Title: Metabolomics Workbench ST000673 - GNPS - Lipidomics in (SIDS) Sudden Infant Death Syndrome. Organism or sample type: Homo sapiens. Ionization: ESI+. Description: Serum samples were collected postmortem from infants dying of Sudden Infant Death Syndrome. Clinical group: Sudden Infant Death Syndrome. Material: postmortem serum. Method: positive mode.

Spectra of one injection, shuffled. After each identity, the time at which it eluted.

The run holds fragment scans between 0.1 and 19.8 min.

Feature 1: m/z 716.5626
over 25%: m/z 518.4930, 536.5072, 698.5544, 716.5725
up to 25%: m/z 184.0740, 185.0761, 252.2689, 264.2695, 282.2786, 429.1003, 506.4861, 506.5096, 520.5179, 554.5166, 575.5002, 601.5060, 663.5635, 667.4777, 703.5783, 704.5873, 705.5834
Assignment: C40H78NO9+; most likely C40H77NO9 as [M+H]+. No structure assigned. (p = 0.98). RT 5.9 min.
Peak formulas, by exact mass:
- m/z 264.2695 C18H34N+
- m/z 518.4930 C34H64NO2+
- m/z 536.5072 C34H66NO3+
- m/z 554.5166 C34H68NO4+
- m/z 698.5544 C40H76NO8+ (loss of H2O)
- m/z 716.5725 C40H78NO9+ (precursor)

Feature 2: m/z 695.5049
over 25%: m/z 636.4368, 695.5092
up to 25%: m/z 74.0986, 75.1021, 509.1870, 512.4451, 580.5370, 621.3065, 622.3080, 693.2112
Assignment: C37H73N2NaO6P+; most likely C37H73N2O6P as [M+Na]+. No structure assigned. (p = 0.97). RT 4.6 min.
Peak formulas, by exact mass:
- m/z 636.4368 C34H64NNaO6P+ (loss of C3H9N)
- m/z 695.5092 C37H73N2NaO6P+ (precursor)

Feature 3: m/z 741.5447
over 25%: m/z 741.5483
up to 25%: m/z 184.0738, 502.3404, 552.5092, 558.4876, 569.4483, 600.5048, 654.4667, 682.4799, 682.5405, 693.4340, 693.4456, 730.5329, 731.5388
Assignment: C39H79N2NaO7P+; most likely C39H79N2O7P as [M+Na]+. No structure assigned. (p = 0.91). RT 5.7 min.
Peak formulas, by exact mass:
- m/z 682.4799 C36H70NNaO7P+ (loss of C3H9N)
- m/z 741.5483 C39H79N2NaO7P+ (precursor)

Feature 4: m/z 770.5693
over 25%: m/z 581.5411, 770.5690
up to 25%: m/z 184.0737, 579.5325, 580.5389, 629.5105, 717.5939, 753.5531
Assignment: Level 4: C43H81NO8P+. RT 6.2 min.
Peak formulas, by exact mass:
- m/z 184.0737 C5H15NO4P+
- m/z 579.5325 C37H71O4+
- m/z 770.5690 C43H81NO8P+ (precursor)

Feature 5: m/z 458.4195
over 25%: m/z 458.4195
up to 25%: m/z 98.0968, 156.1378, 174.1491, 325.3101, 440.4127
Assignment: C27H56NO4+; most likely C27H55NO4 as [M+H]+. No structure assigned. (p = 0.94). RT 5.1 min.
Possible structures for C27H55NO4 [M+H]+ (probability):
- CCCCCCCCCCCCCCCCCC(=O)OC(C)CN(CC(C)O)CC(C)O (in silico) 10%
- none of these 90%
Peak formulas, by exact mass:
- m/z 98.0968 C6H12N+
- m/z 156.1378 C9H18NO+
- m/z 174.1491 C9H20NO2+
- m/z 325.3101 C21H41O2+
- m/z 440.4127 C27H54NO3+ (loss of H2O)
- m/z 458.4195 C27H56NO4+ (precursor)

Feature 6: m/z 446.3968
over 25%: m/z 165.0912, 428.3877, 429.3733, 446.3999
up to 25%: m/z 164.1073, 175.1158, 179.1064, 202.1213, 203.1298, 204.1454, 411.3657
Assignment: Ion C29H52NO2+; neutral C29H51NO2, RDBE 5; structure open. RT 5.3 min.
Peak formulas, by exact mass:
- m/z 164.1073 C10H14NO+
- m/z 165.0912 C10H13O2+
- m/z 428.3877 C29H50NO+ (loss of H2O)
- m/z 429.3733 C29H49O2+ (loss of NH3)
- m/z 446.3999 C29H52NO2+ (precursor)

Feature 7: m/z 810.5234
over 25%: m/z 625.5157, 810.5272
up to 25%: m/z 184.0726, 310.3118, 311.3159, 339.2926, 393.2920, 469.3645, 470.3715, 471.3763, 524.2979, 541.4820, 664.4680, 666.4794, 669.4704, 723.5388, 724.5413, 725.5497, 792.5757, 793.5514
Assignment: Fragments are those of a phosphatidylserine. Mass fits PS 38:5, C44H76NO10P, as [M+H]+. Sum composition; the individual chains are not resolved. RT 5.4 min.

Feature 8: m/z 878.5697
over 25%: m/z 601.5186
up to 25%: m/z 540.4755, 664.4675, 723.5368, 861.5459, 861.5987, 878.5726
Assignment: Lipid: PI 36:3 (C45H81O13P, [M+NH4]+). RT 5.3 min.
Peak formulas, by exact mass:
- m/z 601.5186 C39H69O4+
- m/z 861.5459 C45H82O13P+ (loss of NH3)
- m/z 878.5726 C45H85NO13P+ (precursor)

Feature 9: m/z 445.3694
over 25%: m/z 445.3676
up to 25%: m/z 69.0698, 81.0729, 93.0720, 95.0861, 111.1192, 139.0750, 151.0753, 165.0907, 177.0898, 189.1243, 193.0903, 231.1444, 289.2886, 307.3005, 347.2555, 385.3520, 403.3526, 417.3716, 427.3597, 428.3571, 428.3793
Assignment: The ion is C29H49O3+. (p = 0.98). RT 5.9 min.
Peak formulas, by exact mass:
- m/z 69.0698 C5H9+
- m/z 95.0861 C7H11+
- m/z 139.0750 C8H11O2+
- m/z 151.0753 C9H11O2+
- m/z 165.0907 C10H13O2+
- m/z 289.2886 C21H37+
- m/z 307.3005 C21H39O+
- m/z 417.3716 C28H49O2+ (loss of CO)
- m/z 427.3597 C29H47O2+ (loss of H2O)
- m/z 445.3676 C29H49O3+ (precursor)

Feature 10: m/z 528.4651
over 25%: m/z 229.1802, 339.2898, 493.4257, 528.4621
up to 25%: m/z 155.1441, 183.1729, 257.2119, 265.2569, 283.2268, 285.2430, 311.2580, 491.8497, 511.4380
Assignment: C31H62NO5+; most likely C31H58O5 as [M+NH4]+. No structure assigned. (p = 1.00). RT 6.2 min.
Peak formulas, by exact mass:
- m/z 229.1802 C13H25O3+
- m/z 257.2119 C15H29O3+
- m/z 311.2580 C19H35O3+
- m/z 339.2898 C21H39O3+
- m/z 493.4257 C31H57O4+ (loss of H2O + NH3)
- m/z 511.4380 C31H59O5+ (loss of NH3)
- m/z 528.4621 C31H62NO5+ (precursor)

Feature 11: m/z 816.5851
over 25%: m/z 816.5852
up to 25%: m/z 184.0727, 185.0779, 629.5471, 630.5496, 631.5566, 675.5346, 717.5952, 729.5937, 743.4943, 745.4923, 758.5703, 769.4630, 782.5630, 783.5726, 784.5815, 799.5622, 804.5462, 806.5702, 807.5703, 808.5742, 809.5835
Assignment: [M+H]+ of PC O-40:8, C48H82NO7P (rule-based lipid annotation). RT 6.3 min.
Peak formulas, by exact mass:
- m/z 184.0727 C5H15NO4P+
- m/z 630.5496 C40H72NO4+
- m/z 717.5952 C45H82O4P+ (loss of C3HNO3)
- m/z 782.5630 C48H79O6P+•
- m/z 816.5852 C48H83NO7P+ (precursor)

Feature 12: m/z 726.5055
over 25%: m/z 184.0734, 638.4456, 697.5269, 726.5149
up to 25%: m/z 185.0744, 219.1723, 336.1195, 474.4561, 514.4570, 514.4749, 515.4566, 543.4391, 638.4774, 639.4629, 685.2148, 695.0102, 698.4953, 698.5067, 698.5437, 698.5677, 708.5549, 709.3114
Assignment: [M+H]+ of PC 32:4, C40H72NO8P (rule-based lipid annotation). RT 5.2 min.
Peak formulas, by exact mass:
- m/z 184.0734 C5H15NO4P+
- m/z 336.1195 C13H23NO7P+
- m/z 515.4566 C31H64O3P+
- m/z 543.4391 C35H59O4+
- m/z 638.4456 C40H63O4P+•
- m/z 726.5149 C40H73NO8P+ (precursor)

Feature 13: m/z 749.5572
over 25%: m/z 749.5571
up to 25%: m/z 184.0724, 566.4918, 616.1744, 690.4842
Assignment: C41H79N2NaO6P+; most likely C41H79N2O6P as [M+Na]+. No structure assigned. (p = 0.99). RT 5.7 min.
Peak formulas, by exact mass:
- m/z 690.4842 C38H70NNaO6P+ (loss of C3H9N)
- m/z 749.5571 C41H79N2NaO6P+ (precursor)

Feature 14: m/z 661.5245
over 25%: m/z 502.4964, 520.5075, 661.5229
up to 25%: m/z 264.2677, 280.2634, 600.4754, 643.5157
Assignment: Tentative: PE-Cer 34:1;O2 (C36H73N2O6P, [M+H]+). Only the total of carbons and double bonds is known. RT 6.0 min.
Peak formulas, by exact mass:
- m/z 264.2677 C18H34N+
- m/z 280.2634 C18H34NO+
- m/z 502.4964 C34H64NO+
- m/z 520.5075 C34H66NO2+
- m/z 661.5229 C36H74N2O6P+ (precursor)

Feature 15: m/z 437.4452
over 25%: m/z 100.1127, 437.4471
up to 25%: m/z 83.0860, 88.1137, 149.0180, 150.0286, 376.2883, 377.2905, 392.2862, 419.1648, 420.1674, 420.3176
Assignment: C28H57N2O+; most likely C28H56N2O as [M+H]+. No structure assigned. (p = 0.94). RT 4.5 min.
Peak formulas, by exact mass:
- m/z 83.0860 C6H11+
- m/z 100.1127 C6H14N+
- m/z 437.4471 C28H57N2O+ (precursor)

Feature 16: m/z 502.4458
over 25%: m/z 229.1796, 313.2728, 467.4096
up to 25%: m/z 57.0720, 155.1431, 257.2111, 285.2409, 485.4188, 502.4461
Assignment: [M+NH4]+ of DG 26:0, C29H56O5 (rule-based lipid annotation). RT 6.1 min.
Peak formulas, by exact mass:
- m/z 229.1796 C13H25O3+
- m/z 257.2111 C15H29O3+
- m/z 285.2409 C17H33O3+
- m/z 313.2728 C19H37O3+
- m/z 467.4096 C29H55O4+ (loss of H2O + NH3)
- m/z 485.4188 C29H57O5+ (loss of NH3)
- m/z 502.4461 C29H60NO5+ (precursor)

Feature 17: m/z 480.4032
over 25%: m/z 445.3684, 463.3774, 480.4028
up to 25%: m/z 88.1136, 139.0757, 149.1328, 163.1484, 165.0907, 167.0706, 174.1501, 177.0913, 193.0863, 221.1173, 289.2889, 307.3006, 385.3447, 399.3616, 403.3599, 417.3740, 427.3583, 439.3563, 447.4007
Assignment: C29H54NO4+; most likely C29H50O4 as [M+NH4]+. No structure assigned. (p = 0.82). RT 5.0 min.
Possible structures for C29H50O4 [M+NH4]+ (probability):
- Alpha-Tocospiro A, CC(=O)C1(O)C(C)=C(C)C(=O)C12CCC(C)(CCCC(C)CCCC(C)CCCC(C)C)O2 19%
- CC1=C(C)C(=O)C2(CCC(C)(O)CCCC(C)CCCC(C)CCCC(C)C)OC2(C)C1=O 12%
- CC(=O)C12OC(C)(CCCC(C)CCCC(C)CCCC(C)C)CCC1(O)C(=O)C(C)=C2C 7%
- none of these 62%
Peak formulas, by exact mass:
- m/z 139.0757 C8H11O2+
- m/z 177.0913 C11H13O2+
- m/z 289.2889 C21H37+
- m/z 307.3006 C21H39O+
- m/z 417.3740 C28H49O2+ (loss of CH5NO2)
- m/z 427.3583 C29H47O2+ (loss of 2 H2O + NH3)
- m/z 445.3684 C29H49O3+ (loss of H2O + NH3)
- m/z 463.3774 C29H51O4+ (loss of NH3)
- m/z 480.4028 C29H54NO4+ (precursor)

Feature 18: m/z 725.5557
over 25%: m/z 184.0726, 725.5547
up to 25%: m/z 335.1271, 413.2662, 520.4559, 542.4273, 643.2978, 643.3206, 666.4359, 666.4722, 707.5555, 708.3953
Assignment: Lipid SM 36:4;O2 (C41H77N2O6P, [M+H]+); chains and positions are not fixed. (p = 0.93). RT 5.1 min.
Peak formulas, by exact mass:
- m/z 184.0726 C5H15NO4P+
- m/z 725.5547 C41H78N2O6P+ (precursor)

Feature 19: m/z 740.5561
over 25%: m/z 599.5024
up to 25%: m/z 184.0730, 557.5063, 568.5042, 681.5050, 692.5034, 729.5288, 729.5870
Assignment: The ion is C42H79NO7P+. (p = 0.91). RT 6.1 min.
Peak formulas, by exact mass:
- m/z 184.0730 C5H15NO4P+
- m/z 599.5024 C39H67O4+

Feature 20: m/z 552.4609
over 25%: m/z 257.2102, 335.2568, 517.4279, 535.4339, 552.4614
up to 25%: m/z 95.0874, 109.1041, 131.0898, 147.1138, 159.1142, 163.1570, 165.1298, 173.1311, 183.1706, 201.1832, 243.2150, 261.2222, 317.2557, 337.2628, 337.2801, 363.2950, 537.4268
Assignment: [M+NH4]+ of DG 12:0_18:3, C33H58O5 (rule-based lipid annotation). RT 5.9 min.
Peak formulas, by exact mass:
- m/z 257.2102 C15H29O3+
- m/z 261.2222 C18H29O+
- m/z 335.2568 C21H35O3+
- m/z 517.4279 C33H57O4+ (loss of H2O + NH3)
- m/z 535.4339 C33H59O5+ (loss of NH3)
- m/z 552.4614 C33H62NO5+ (precursor)

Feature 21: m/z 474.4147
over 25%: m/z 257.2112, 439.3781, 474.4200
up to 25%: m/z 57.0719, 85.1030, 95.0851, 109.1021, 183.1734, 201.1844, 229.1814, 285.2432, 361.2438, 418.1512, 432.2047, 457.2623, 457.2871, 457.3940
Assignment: DG 12:0_12:0, C27H52O5, [M+NH4]+; diacylglycerol by its class-specific fragments. The spectrum gives chain length, not branching or attachment site. RT 5.3 min.
Peak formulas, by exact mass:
- m/z 183.1734 C12H23O+
- m/z 201.1844 C12H25O2+
- m/z 229.1814 C13H25O3+
- m/z 257.2112 C15H29O3+
- m/z 285.2432 C17H33O3+
- m/z 439.3781 C27H51O4+ (loss of H2O + NH3)
- m/z 474.4200 C27H56NO5+ (precursor)

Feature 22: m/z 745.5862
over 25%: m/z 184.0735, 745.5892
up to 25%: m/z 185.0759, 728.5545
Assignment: The ion is C41H82N2O7P+. (p = 0.96). RT 5.9 min.
Peak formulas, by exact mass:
- m/z 184.0735 C5H15NO4P+
- m/z 745.5892 C41H82N2O7P+ (precursor)

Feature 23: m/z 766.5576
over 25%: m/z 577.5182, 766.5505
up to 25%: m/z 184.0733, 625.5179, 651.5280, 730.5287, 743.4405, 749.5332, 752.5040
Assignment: [M+NH4]+ of PG 34:1, C40H77O10P (rule-based lipid annotation). Only the total of carbons and double bonds is known. RT 5.8 min.
Peak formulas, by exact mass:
- m/z 577.5182 C37H69O4+
- m/z 749.5332 C40H78O10P+ (loss of NH3)

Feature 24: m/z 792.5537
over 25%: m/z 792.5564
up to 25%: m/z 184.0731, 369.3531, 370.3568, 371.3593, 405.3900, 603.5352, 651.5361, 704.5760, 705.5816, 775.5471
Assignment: Precursor ion composition C45H79NO8P+; no structure assigned. RT 5.9 min.
Peak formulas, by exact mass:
- m/z 184.0731 C5H15NO4P+
- m/z 369.3531 C27H45+
- m/z 603.5352 C39H71O4+
- m/z 651.5361 C43H71O4+
- m/z 704.5760 C43H79NO4P+ (loss of C2O4)
- m/z 792.5564 C45H79NO8P+ (precursor)

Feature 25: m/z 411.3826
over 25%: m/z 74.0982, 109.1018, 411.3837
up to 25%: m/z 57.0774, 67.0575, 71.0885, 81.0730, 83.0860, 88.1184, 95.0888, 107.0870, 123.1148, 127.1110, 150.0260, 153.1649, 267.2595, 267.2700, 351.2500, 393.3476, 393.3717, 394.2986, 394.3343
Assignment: The ion is C26H51O3+. (p = 0.97). RT 4.5 min.
Peak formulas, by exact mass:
- m/z 109.1018 C8H13+
- m/z 127.1110 C8H15O+
- m/z 267.2700 C18H35O+
- m/z 393.3717 C26H49O2+ (loss of H2O)
- m/z 411.3837 C26H51O3+ (precursor)
